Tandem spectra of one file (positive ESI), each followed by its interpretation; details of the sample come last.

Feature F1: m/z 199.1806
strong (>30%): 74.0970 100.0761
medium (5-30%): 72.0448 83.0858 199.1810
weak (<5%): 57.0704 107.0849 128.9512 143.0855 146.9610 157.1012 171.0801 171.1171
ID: Ion C11H23N2O+, likely [M+H]+ of C11H22N2O; structure open. Likely class: Organic carbonic acids and derivatives. (p = 0.95). Observed at 8.0 min.
Chance of each structure for C11H22N2O [M+H]+: 3-cyclohexyl-1,1-diethylurea, CCN(CC)C(=O)NC1CCCCC1 (20%) | other (80%)

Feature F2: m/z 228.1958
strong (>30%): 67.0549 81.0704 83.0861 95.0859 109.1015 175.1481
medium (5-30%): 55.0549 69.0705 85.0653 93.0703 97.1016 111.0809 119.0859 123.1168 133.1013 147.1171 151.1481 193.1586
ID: Ion formula C13H26NO2+; adduct and structure open. Likely class: Fatty Acyls. (p = 1.00). Observed at 7.6 min.

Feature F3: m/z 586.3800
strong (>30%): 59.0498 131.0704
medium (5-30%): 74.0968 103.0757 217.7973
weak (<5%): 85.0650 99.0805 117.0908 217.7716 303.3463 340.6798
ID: Ion C27H56NO12+, likely [M+NH4]+ of C27H52O12; structure open. (p = 0.94). Observed at 8.4 min.

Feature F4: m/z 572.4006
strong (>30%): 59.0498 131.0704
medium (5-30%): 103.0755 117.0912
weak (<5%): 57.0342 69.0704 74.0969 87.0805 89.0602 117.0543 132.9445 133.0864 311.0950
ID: Ion C27H58NO11+, likely [M+NH4]+ of C27H54O11; structure open. (p = 0.97). Observed at 7.7 min.
Chance of each structure for C27H54O11 [M+NH4]+: CC(O)COC(C)COC(C)COC(C)COC(C)COC(C)COC(C)COC(C)COC(C)C(=O)O (in silico) (10%) | CC(O)COC(C)COC(C)COC(C)C(=O)OC(C)COC(C)COC(C)COC(C)COC(C)CO (8%) | CC(O)COC(C)COC(C)COC(C)COC(C)COC(C)COC(C)COC(C)COCCC(=O)O (7%) | other (75%)

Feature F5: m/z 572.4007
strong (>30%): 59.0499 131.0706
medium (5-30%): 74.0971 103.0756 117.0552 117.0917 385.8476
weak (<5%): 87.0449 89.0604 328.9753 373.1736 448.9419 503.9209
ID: Ion C27H58NO11+, likely [M+NH4]+ of C27H54O11; structure open. (p = 0.96). Observed at 8.0 min.
Chance of each structure for C27H54O11 [M+NH4]+: CC(O)COC(C)COC(C)COC(C)COC(C)COC(C)COC(C)COC(C)COC(C)C(=O)O (in silico) (10%) | CC(O)COC(C)COC(C)COC(C)C(=O)OC(C)COC(C)COC(C)COC(C)COC(C)CO (8%) | CC(O)COC(C)COC(C)COC(C)COC(C)COC(C)COC(C)COC(C)COCCC(=O)O (7%) | other (75%)

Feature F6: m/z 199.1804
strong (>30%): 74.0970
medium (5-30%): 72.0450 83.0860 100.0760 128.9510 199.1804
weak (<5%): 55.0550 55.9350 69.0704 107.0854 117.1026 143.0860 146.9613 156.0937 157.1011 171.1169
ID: Ion C11H23N2O+, likely [M+H]+ of C11H22N2O; structure open. Likely class: Organic carbonic acids and derivatives. (p = 0.94). Observed at 7.9 min.
Chance of each structure for C11H22N2O [M+H]+: 3-cyclohexyl-1,1-diethylurea, CCN(CC)C(=O)NC1CCCCC1 (20%) | other (80%)

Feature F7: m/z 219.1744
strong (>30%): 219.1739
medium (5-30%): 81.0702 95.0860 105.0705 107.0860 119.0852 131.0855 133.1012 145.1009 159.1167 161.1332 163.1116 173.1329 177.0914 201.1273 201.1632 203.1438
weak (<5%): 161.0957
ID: Ion formula C15H23O+; adduct and structure open. (p = 1.00). Observed at 8.3 min.

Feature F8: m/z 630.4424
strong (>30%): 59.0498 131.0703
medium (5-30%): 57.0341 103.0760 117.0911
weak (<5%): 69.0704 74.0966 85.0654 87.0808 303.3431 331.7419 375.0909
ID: Ion C30H64NO12+, likely [M+NH4]+ of C30H60O12; structure open. (p = 0.93). Observed at 8.3 min.
Chance of each structure for C30H60O12 [M+NH4]+: CC(O)COC(C)COC(C)COC(C)COC(C)COC(C)COC(C)COC(C)COC(C)COC(C)C(=O)O (in silico) (11%) | CC(O)COC(C)COC(C)COC(C)COC(C)COC(C)COC(C)COC(C)COC(C)COCCC(=O)O (4%) | other (85%)

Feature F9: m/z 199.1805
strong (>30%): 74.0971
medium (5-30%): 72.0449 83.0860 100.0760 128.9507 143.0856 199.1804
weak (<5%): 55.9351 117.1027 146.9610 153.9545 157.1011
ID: Ion C11H23N2O+, likely [M+H]+ of C11H22N2O; structure open. Likely class: Organic carbonic acids and derivatives. (p = 0.93). Observed at 8.4 min.
Chance of each structure for C11H22N2O [M+H]+: 3-cyclohexyl-1,1-diethylurea, CCN(CC)C(=O)NC1CCCCC1 (20%) | other (80%)

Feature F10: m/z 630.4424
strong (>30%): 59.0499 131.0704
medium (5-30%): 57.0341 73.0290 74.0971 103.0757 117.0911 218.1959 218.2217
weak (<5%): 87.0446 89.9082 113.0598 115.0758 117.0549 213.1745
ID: Ion C30H64NO12+, likely [M+NH4]+ of C30H60O12; structure open. (p = 0.92). Observed at 8.2 min.
Chance of each structure for C30H60O12 [M+NH4]+: CC(O)COC(C)COC(C)COC(C)COC(C)COC(C)COC(C)COC(C)COC(C)COC(C)C(=O)O (in silico) (11%) | CC(O)COC(C)COC(C)COC(C)COC(C)COC(C)COC(C)COC(C)COC(C)COCCC(=O)O (4%) | other (85%)

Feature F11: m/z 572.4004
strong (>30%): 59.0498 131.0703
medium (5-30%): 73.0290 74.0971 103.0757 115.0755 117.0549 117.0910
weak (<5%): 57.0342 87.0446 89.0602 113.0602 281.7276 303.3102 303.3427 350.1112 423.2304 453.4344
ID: Ion C27H58NO11+, likely [M+NH4]+ of C27H54O11; structure open. (p = 0.95). Observed at 7.6 min.
Chance of each structure for C27H54O11 [M+NH4]+: CC(O)COC(C)COC(C)COC(C)COC(C)COC(C)COC(C)COC(C)COC(C)C(=O)O (in silico) (10%) | CC(O)COC(C)COC(C)COC(C)C(=O)OC(C)COC(C)COC(C)COC(C)COC(C)CO (8%) | CC(O)COC(C)COC(C)COC(C)COC(C)COC(C)COC(C)COC(C)COCCC(=O)O (7%) | other (75%)

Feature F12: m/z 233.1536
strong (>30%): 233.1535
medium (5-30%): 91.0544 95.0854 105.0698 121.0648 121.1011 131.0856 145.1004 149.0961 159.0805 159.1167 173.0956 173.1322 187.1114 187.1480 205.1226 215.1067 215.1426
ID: Ion formula C15H21O2+; adduct and structure open. (p = 1.00). Observed at 7.8 min.
Chance of each structure for C15H20O2 [M+H]+: C=C1C(=O)OC2CC3(C)CCCC(=C)C3CC12 (30%) | other (70%)

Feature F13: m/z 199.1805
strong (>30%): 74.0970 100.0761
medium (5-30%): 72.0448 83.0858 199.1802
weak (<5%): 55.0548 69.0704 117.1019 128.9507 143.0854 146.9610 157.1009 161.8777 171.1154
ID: Ion C11H23N2O+, likely [M+H]+ of C11H22N2O; structure open. Likely class: Organic carbonic acids and derivatives. (p = 0.95). Observed at 7.8 min.
Chance of each structure for C11H22N2O [M+H]+: 3-cyclohexyl-1,1-diethylurea, CCN(CC)C(=O)NC1CCCCC1 (20%) | other (80%)

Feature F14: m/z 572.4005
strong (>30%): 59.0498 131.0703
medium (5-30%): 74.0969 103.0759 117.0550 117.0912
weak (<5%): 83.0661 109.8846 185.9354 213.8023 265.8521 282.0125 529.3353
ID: Ion C27H58NO11+, likely [M+NH4]+ of C27H54O11; structure open. (p = 0.96). Observed at 7.9 min.
Chance of each structure for C27H54O11 [M+NH4]+: CC(O)COC(C)COC(C)COC(C)COC(C)COC(C)COC(C)COC(C)COC(C)C(=O)O (in silico) (10%) | CC(O)COC(C)COC(C)COC(C)C(=O)OC(C)COC(C)COC(C)COC(C)COC(C)CO (8%) | CC(O)COC(C)COC(C)COC(C)COC(C)COC(C)COC(C)COC(C)COCCC(=O)O (7%) | other (75%)

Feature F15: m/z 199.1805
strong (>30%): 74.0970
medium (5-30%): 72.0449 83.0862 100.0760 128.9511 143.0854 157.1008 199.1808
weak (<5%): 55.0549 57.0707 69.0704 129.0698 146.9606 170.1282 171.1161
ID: Ion C11H23N2O+, likely [M+H]+ of C11H22N2O; structure open. Likely class: Organic carbonic acids and derivatives. (p = 0.94). Observed at 7.7 min.
Chance of each structure for C11H22N2O [M+H]+: 3-cyclohexyl-1,1-diethylurea, CCN(CC)C(=O)NC1CCCCC1 (20%) | other (80%)

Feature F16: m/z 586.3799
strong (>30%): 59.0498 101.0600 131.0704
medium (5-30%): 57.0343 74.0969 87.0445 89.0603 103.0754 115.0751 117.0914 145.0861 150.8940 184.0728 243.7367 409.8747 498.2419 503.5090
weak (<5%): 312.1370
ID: Ion C27H56NO12+, likely [M+NH4]+ of C27H52O12; structure open. (p = 0.91). Observed at 7.7 min.

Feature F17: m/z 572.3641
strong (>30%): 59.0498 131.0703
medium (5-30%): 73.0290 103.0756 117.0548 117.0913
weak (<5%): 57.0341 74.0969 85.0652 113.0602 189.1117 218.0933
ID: Ion C26H54NO12+, likely [M+NH4]+ of C26H50O12; structure open. (p = 0.98). Observed at 7.6 min.

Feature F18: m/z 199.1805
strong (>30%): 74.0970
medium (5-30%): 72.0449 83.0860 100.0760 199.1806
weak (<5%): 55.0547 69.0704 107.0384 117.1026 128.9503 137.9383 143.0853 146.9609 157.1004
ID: Ion C11H23N2O+, likely [M+H]+ of C11H22N2O; structure open. Likely class: Organic carbonic acids and derivatives. (p = 0.95). Observed at 8.2 min.
Chance of each structure for C11H22N2O [M+H]+: 3-cyclohexyl-1,1-diethylurea, CCN(CC)C(=O)NC1CCCCC1 (20%) | other (80%)

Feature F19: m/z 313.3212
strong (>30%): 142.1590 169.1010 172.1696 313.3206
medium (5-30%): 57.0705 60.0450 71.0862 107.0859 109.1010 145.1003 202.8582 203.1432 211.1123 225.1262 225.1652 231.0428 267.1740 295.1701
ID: Ion C19H41N2O+, likely [M+H]+ of C19H40N2O; structure open. Likely class: Carboxylic acids and derivatives. (p = 0.98). Observed at 7.8 min.

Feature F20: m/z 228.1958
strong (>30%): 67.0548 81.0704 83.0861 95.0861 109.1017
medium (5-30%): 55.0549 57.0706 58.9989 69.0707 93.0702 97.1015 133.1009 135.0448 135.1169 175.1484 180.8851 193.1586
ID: Ion formula C13H26NO2+; adduct and structure open. (p = 1.00). Observed at 7.7 min.

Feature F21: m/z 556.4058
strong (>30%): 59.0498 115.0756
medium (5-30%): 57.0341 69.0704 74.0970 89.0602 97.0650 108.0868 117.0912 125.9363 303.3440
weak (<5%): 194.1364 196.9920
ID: Ion C27H58NO10+, likely [M+NH4]+ of C27H54O10; structure open. Likely class: Organooxygen compounds. (p = 0.92). Observed at 8.0 min.
Chance of each structure for C27H54O10 [M+NH4]+: CC(O)COC(C)COC(C)COC(C)COC(C)COC(C)COC(C)COC(C)COCC1CO1 (in silico) (11%) | CC(CO)OCC(C)OCC(C)OCC(C)OCC(C)OCC(C)OCC(C)OCC(C)OCC1CO1 (in silico) (3%) | other (86%)

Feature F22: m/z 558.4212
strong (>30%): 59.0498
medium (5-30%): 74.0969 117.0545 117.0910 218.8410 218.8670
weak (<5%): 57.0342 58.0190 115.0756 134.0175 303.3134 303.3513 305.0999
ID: [M+NH4]+ of C27H56O10: PPG (9), CC(O)COC(C)COC(C)COC(C)COC(C)COC(C)COC(C)COC(C)COC(C)CO. Likely class: Organooxygen compounds. (p = 0.93). Observed at 7.5 min.
Chance of each structure for C27H56O10 [M+NH4]+: PPG (9), CC(O)COC(C)COC(C)COC(C)COC(C)COC(C)COC(C)COC(C)COC(C)CO (93%) | other (7%)

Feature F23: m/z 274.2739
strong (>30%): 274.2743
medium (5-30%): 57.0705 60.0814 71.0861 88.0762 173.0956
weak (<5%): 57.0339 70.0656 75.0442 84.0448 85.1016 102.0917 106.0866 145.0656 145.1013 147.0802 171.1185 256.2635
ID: Ion formula C16H36NO2+; adduct and structure open. (p = 1.00). Observed at 7.5 min.

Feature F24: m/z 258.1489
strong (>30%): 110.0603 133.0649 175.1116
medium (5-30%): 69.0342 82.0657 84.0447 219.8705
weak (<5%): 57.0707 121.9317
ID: Ion formula C16H20NO2+; adduct and structure open. (p = 0.99). Observed at 8.0 min.

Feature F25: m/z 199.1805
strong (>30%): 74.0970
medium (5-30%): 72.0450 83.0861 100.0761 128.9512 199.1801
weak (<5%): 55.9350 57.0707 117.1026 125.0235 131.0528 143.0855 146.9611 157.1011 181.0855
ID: Ion C11H23N2O+, likely [M+H]+ of C11H22N2O; structure open. Likely class: Organic carbonic acids and derivatives. (p = 0.93). Observed at 8.3 min.
Chance of each structure for C11H22N2O [M+H]+: 3-cyclohexyl-1,1-diethylurea, CCN(CC)C(=O)NC1CCCCC1 (20%) | other (80%)

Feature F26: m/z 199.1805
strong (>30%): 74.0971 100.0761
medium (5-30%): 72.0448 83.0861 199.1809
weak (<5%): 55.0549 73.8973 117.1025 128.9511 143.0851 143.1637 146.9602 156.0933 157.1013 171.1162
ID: Ion C11H23N2O+, likely [M+H]+ of C11H22N2O; structure open. Likely class: Organic carbonic acids and derivatives. (p = 0.94). Observed at 8.1 min.
Chance of each structure for C11H22N2O [M+H]+: 3-cyclohexyl-1,1-diethylurea, CCN(CC)C(=O)NC1CCCCC1 (20%) | other (80%)

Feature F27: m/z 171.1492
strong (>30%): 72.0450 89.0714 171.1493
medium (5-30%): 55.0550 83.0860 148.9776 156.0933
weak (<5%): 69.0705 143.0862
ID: Ion C9H19N2O+, likely [M+H]+ of C9H18N2O; structure open. (p = 0.90). Observed at 8.2 min.
Chance of each structure for C9H18N2O [M+H]+: 3-Cyclohexyl-1,1-dimethylurea, CN(C)C(=O)NC1CCCCC1 (24%) | other (76%)

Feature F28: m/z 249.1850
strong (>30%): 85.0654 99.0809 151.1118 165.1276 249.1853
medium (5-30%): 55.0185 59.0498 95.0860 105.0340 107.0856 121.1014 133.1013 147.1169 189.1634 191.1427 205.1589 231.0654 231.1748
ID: Ion formula C16H25O2+; adduct and structure open. (p = 0.99). Observed at 8.0 min.

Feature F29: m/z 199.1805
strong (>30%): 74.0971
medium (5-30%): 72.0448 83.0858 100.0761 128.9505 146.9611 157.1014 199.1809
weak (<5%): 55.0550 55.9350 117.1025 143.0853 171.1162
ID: Ion C11H23N2O+, likely [M+H]+ of C11H22N2O; structure open. Likely class: Organic carbonic acids and derivatives. (p = 0.94). Observed at 8.3 min.
Chance of each structure for C11H22N2O [M+H]+: 3-cyclohexyl-1,1-diethylurea, CCN(CC)C(=O)NC1CCCCC1 (20%) | other (80%)

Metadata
Source given for the study: environmental samples
Instrument: Q Exactive HF
Preparation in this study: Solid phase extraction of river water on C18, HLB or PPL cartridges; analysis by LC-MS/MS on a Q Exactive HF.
Extract: HLB solid phase extraction
Material: river water dissolved organic matter
Title: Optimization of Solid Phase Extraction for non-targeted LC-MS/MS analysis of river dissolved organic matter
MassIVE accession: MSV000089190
